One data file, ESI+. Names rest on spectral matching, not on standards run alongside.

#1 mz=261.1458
- + up to 5%: 87.100; 133.106; 170.118 [C9H16NO2+ (C2H5NO3 lost)]; 211.060
- ++ 5 to 25%: 130.050 [C5H8NO3+]; 198.113 [C10H16NO3+ (CH5NO2 lost)]; 244.118 [C11H18NO5+ (NH3 lost)]
- +++ over 25%: 84.045 [C4H6NO+]; 86.097 [C5H12N+]; 132.102 [C6H14NO2+]
Interpretation: Neutral formula C11H20N2O5 ([M+H]+); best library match gamma-Glutamylleucine, SMILES CC(C)CC(NC(=O)CCC(N)C(=O)O)C(=O)O. Stereochemistry is not determined. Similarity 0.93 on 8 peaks. Elutes at 55 s.

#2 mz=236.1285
- ++ 5 to 25%: 70.065 [C4H8N+]; 72.081 [C4H10N+]; 114.103; 119.073 [C8H9N+•]; 137.107; 175.087; 176.070 [C10H10NO2+ (C3H8O lost)]; 177.055 [C10H9O3+ (C3H9N lost)]; 179.106 [C11H15O2+ (C2H3NO lost)]; 213.922
- +++ over 25%: 120.081 [C8H10N+]; 166.086 [C9H12NO2+ (C4H6O lost)]; 190.123 [C12H16NO+ (CH2O2 lost)]; 236.127 [C13H18NO3+ (precursor)]
Interpretation: Ion C13H18NO3+, likely [M+H]+ of C13H17NO3; structure open. Likely class: Carboxylic acids and derivatives. Estimated probability 0.96. Elutes at 58 s.
Candidates for C13H17NO3 [M+H]+, with the chance of each: 2-(2-methylpropanoylamino)-3-phenylpropanoic acid, CC(C)C(=O)NC(Cc1ccccc1)C(=O)O (8%) | CC(=O)C(C)NC(Cc1ccccc1)C(=O)O (in silico) (6%) | Phe-C4:0, CCCC(=O)NC(Cc1ccccc1)C(=O)O (5%) | other (81%)

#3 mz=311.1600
- ++ 5 to 25%: 72.081 [C4H10N+]; 84.081 [C5H10N+]; 100.076 [C5H10NO+]; 221.129 [C12H17N2O2+ (C3H6O3 lost)]; 230.118 [C14H16NO2+ (CH7NO3 lost)]; 276.123 [C15H18NO4+ (H2O + NH3 lost)]; 293.149 [C15H21N2O4+ (H2O lost)]
- +++ over 25%: 70.066 [C4H8N+]; 101.060 [C5H9O2+]; 118.086 [C5H12NO2+]; 194.118 [C11H16NO2+]; 195.065 [C10H11O4+]; 211.145 [C11H19N2O2+]; 311.159 [C15H23N2O5+ (precursor)]
Interpretation: Ion formula C15H23N2O5+; adduct and structure open. Estimated probability 0.99. Elutes at 59 s.

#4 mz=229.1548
- ++ 5 to 25%: 70.065 [C4H8N+]; 84.081 [C5H10N+]; 102.091 [C5H12NO+]; 123.044 [C7H7O2+]; 130.086 [C6H12NO2+ (C5H9NO lost)]; 137.060 [C8H9O2+ (C3H12N2O lost)]; 155.070 [C8H11O3+ (C3H10N2 lost)]; 169.050; 169.086 [C9H13O3+ (C2H8N2 lost)]; 184.090; 210.077; 229.157 [C11H21N2O3+ (precursor)]
- +++ over 25%: 86.097 [C5H12N+]; 116.071 [C5H10NO2+]
Interpretation: Ion C11H21N2O3+, likely [M+H]+ of C11H20N2O3; structure open. Estimated probability 0.99. Elutes at 60 s.
Candidates for C11H20N2O3 [M+H]+, with the chance of each: H-Ile-Pro-OH, CCC(C)C(N)C(=O)N1CCCC1C(=O)O (9%) | Leucylproline, CC(C)CC(N)C(=O)N1CCCC1C(=O)O (6%) | other (85%)

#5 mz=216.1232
- ++ 5 to 25%: 74.060 [C3H8NO+]; 83.049 [C5H7O+]; 101.060 [C5H9O2+]; 111.044 [C6H7O2+]; 129.054 [C6H9O3+ (C4H9NO lost)]; 152.107 [C9H14NO+ (CH2O2 + H2O lost)]; 157.026; 157.105; 180.138; 216.124 [C10H18NO4+ (precursor)]
- +++ over 25%: 155.070 [C8H11O3+ (C2H7NO lost)]; 156.102 [C8H14NO2+ (C2H4O2 lost)]; 173.081 [C8H13O4+ (C2H5N lost)]; 174.113 [C8H16NO3+ (C2H2O lost)]
Interpretation: Ion C10H18NO4+, likely [M+H]+ of C10H17NO4; structure open. Estimated probability 0.86. Elutes at 61 s.

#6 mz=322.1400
- + up to 5%: 130.086 [C6H12NO2+]; 147.113; 157.081; 178.062; 220.146; 239.061; 279.194
- ++ 5 to 25%: 72.081 [C4H10N+]; 84.081 [C5H10N+]; 167.070 [C9H11O3+]; 260.103 [C13H14N3O3+ (C2H6O2 lost)]; 322.138 [C15H20N3O5+ (precursor)]
- +++ over 25%: 110.071 [C5H8N3+]; 156.077 [C6H10N3O2+]
Interpretation: Ion C15H20N3O5+, likely [M+H]+ of C15H19N3O5; structure open. Estimated probability 0.98. Elutes at 62 s.
Candidates for C15H19N3O5 [M+H]+, with the chance of each: COc1cc(CNC(Cc2cnc[nH]2)C(=O)O)cc(OC)c1O (15%) | other (85%)

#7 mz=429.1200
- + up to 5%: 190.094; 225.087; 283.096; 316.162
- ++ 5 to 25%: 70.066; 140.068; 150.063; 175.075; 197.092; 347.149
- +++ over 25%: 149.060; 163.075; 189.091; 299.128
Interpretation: Unknown. Elutes at 65 s.

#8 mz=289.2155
- ++ 5 to 25%: 72.081; 95.086 [C7H11+]; 119.086 [C9H11+]; 145.101 [C11H13+]; 171.116 [C13H15+]
- +++ over 25%: 90.977; 121.101; 133.101; 147.117 [C11H15+]; 173.132 [C13H17+]; 253.195 [C19H25+ (2 H2O lost)]; 254.198; 271.205 [C19H27O+ (H2O lost)]; 289.214 [C19H29O2+ (precursor)]
Interpretation: Level 4: C19H29O2+. Elutes at 68 s.

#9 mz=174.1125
- ++ 5 to 25%: 81.070 [C6H9+ (C2H7NO3 lost)]; 85.028 [C4H5O2+ (C4H11NO lost)]; 86.006; 95.086 [C7H11+ (CH5NO3 lost)]; 122.019; 127.075 [C7H11O2+ (CH5NO lost)]; 132.012; 139.075 [C8H11O2+ (H2O + NH3 lost)]; 146.060; 150.014; 157.106; 174.112 [C8H16NO3+ (precursor)]
- +++ over 25%: 128.016; 156.102 [C8H14NO2+ (H2O lost)]
Interpretation: Ion formula C8H16NO3+; adduct and structure open. Estimated probability 0.99. Elutes at 69 s.

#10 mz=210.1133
- ++ 5 to 25%: 95.086 [C7H11+]; 105.070 [C8H9+]; 133.065 [C9H9O+ (C2H7NO2 lost)]; 137.060 [C8H9O2+ (C3H7NO lost)]; 151.039 [C8H7O3+ (C3H9N lost)]; 151.123; 165.091 [C10H13O2+ (CH3NO lost)]; 186.965
- +++ over 25%: 96.044 [C5H6NO+]; 105.034 [C7H5O+]; 149.060 [C9H9O2+ (C2H7NO lost)]; 192.102 [C11H14NO2+ (H2O lost)]; 193.134; 210.113 [C11H16NO3+ (precursor)]
Interpretation: Ion formula C11H16NO3+; adduct and structure open. Estimated probability 0.99. Elutes at 74 s.

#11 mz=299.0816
- + up to 5%: 155.070
- ++ 5 to 25%: 70.065; 72.081; 84.081; 103.021 [C4H7OS+]; 137.046 [C5H5N4O+ (piece *n1cnc2c(=O)nc[nH]c21)]; 164.046; 186.123
- +++ over 25%: 61.011 [C2H5S+]; 75.027 [C3H7S+]; 97.029 [C5H5O2+]; 145.032 [C6H9O2S+]; 163.042 [C6H11O3S+ (piece *C1OC(CSC)C(O)C1O)]
Interpretation: [M+H]+, C11H14N4O4S, CSCC1OC(n2cnc3c(=O)nc[nH]c32)C(O)C1O, 5'-Methylthioinosine [level 2]. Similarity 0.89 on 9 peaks. Elutes at 75 s.

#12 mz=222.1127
- ++ 5 to 25%: 90.977; 91.054 [C7H7+]; 122.097 [C8H12N+]; 139.112 [C9H15O+ (C3HNO2 lost)]; 177.090 [C11H13O2+ (CH3NO lost)]; 194.056; 199.996
- +++ over 25%: 58.066 [C3H8N+]; 119.049 [C8H7O+]; 149.024 [C8H5O3+ (C4H11N lost)]; 163.039 [C9H7O3+ (C3H9N lost)]; 176.071 [C10H10NO2+ (C2H6O lost)]; 178.123 [C11H16NO+ (CO2 lost)]; 222.113 [C12H16NO3+ (precursor)]
Interpretation: Ion C12H16NO3+, likely [M+H]+ of C12H15NO3; structure open. Estimated probability 0.91. Elutes at 82 s.

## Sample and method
Sample origin: Rattus norvegicus
MS platform: Q Exactive
Material: feces
Title: ONR RatStudy
